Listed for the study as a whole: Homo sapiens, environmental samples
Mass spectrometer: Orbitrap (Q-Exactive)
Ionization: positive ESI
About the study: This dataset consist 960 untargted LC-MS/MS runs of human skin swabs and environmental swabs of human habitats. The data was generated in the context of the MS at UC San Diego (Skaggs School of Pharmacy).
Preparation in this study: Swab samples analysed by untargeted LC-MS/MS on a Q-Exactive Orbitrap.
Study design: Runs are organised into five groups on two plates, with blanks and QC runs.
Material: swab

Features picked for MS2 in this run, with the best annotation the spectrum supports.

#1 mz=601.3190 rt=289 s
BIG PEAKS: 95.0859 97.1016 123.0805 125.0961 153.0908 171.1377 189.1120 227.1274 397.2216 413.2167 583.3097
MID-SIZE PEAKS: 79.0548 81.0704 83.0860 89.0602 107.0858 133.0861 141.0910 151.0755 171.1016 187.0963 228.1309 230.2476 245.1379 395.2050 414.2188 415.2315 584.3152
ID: Likely formula C30H48O12 ([M+H]+, ion C30H49O12+). Estimated probability 0.92.
Annotated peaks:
583.3097 C30H47O11+ (loss of H2O)
415.2315 C21H35O8+
413.2167 C21H33O8+
397.2216 C21H33O7+
395.2050 C21H31O7+
245.1379 C12H21O5+
227.1274 C12H19O4+
189.1120 C9H17O4+
187.0963 C9H15O4+
171.1377 C10H19O2+
171.1016 C9H15O3+
153.0908 C9H13O2+
151.0755 C9H11O2+
141.0910 C8H13O2+
125.0961 C8H13O+
123.0805 C8H11O+
107.0858 C8H11+
97.1016 C7H13+
95.0859 C7H11+
89.0602 C4H9O2+
83.0860 C6H11+
81.0704 C6H9+
79.0548 C6H7+

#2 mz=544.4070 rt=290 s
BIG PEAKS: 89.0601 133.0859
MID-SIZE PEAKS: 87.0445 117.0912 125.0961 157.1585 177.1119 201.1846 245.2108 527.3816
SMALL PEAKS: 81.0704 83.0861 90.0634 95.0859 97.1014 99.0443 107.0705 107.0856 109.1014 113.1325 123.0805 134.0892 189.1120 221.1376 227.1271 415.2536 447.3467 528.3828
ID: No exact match. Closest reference: Polidocanol, CCCCCCCCCCCCOCCOCCOCCOCCOCCOCCOCCOCCOCCO ([M+NH4]+ 600.4681), shifted by -56.0626 (-C4H8). (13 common, 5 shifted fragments) Likely C26H54O10, observed as [M+NH4]+. The link is tentative.
Annotated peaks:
415.2536 C18H39O10+
245.2108 C14H29O3+
221.1376 C10H21O5+
201.1846 C12H25O2+
177.1119 C8H17O4+
157.1585 C10H21O+
117.0912 C6H13O2+
113.1325 C8H17+
107.0705 C4H11O3+
97.1014 C7H13+
89.0601 C4H9O2+
87.0445 C4H7O2+
83.0861 C6H11+

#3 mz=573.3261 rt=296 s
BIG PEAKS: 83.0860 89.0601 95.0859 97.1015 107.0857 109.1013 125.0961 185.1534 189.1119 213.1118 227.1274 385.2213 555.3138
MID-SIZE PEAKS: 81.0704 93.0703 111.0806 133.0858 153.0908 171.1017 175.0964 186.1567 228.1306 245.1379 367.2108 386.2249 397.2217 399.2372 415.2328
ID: Tentative composition C29H49O11+. Another ion of the same compound would help confirm this. Estimated probability 0.73.
Annotated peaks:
415.2328 C21H35O8+
399.2372 C21H35O7+
397.2217 C21H33O7+
385.2213 C20H33O7+
367.2108 C20H31O6+
245.1379 C12H21O5+
227.1274 C12H19O4+
213.1118 C11H17O4+
189.1119 C9H17O4+
185.1534 C11H21O2+
175.0964 C8H15O4+
171.1017 C9H15O3+
153.0908 C9H13O2+
125.0961 C8H13O+
111.0806 C7H11O+
109.1013 C8H13+
107.0857 C8H11+
97.1015 C7H13+
95.0859 C7H11+
93.0703 C7H9+
89.0601 C4H9O2+
83.0860 C6H11+
81.0704 C6H9+

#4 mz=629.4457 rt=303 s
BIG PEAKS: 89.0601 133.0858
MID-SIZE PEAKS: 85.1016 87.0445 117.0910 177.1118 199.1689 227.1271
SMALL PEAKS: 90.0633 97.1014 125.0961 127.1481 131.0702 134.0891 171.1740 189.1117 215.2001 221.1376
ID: The ion is C31H65O12+. Class: Organooxygen compounds. Estimated probability 0.95.
Annotated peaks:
227.1271 C12H19O4+
215.2001 C13H27O2+
199.1689 C12H23O2+
177.1118 C8H17O4+
117.0910 C6H13O2+
89.0601 C4H9O2+
87.0445 C4H7O2+
85.1016 C6H13+

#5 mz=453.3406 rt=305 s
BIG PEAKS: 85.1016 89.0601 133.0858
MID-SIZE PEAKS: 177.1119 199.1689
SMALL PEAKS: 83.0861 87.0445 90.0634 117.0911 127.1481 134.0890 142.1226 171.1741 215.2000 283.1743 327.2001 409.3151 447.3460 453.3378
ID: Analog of Laureth-5 (CCCCCCCCCCCCOCCOCCOCCOCCOCCO); mass difference +46.0055, +CH2O2. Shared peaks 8, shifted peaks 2. Ion C23H49O8+, neutral C23H48O8. The formula is firmer than the structure.
Annotated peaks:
453.3378 C23H49O8+ (precursor)
215.2000 C13H27O2+
177.1119 C8H17O4+
127.1481 C9H19+
117.0911 C6H13O2+
89.0601 C4H9O2+
87.0445 C4H7O2+
85.1016 C6H13+
83.0861 C6H11+
